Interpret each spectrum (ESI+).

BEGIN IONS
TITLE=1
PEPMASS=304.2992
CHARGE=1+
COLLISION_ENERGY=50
58.0650 318 C3H8N+
91.0541 999 C7H7+
212.2365 234 C14H30N+ (loss of C7H8)
304.2992 568 precursor
END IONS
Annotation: Benzododecinium, CCCCCCCCCCCC[N+](C)(C)Cc1ccccc1 or a close isomer (C21H38N, [M]+). Class: Benzene and substituted derivatives. Confidence 0.97. Elutes at 4.1 min.
Candidates for C21H38N [M]+, with the chance of each: 0.97 Benzododecinium, CCCCCCCCCCCC[N+](C)(C)Cc1ccccc1 | 0.03 none of these

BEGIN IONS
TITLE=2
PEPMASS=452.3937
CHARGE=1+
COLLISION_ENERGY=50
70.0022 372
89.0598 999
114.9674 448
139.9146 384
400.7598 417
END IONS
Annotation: No annotation. Elutes at 4.2 min.

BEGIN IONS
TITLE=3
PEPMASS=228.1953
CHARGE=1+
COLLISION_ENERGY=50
55.0543 999 C4H7+
60.0805 443 C3H10N+
67.0541 473 C5H7+
83.0853 697 C6H11+
88.0100 460
95.0856 925 C7H11+
149.8595 442
END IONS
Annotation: The ion is C13H26NO2+. Confidence 0.97. Elutes at 4.2 min.

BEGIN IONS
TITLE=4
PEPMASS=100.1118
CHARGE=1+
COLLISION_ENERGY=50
46.9757 168
55.0541 368 C4H7+ (loss of C2H7N)
83.0856 387 C6H11+ (loss of NH3)
100.1122 999 precursor
END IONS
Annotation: The ion is C6H14N+. Confidence 1.00. Elutes at 4.2 min.

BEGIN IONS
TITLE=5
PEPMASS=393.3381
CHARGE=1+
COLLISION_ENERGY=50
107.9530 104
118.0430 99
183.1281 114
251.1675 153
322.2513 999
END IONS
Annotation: Not annotated. Elutes at 4.2 min.

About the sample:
Instrument: Thermo Orbitrap Exploris 240
Run type: blank
Study: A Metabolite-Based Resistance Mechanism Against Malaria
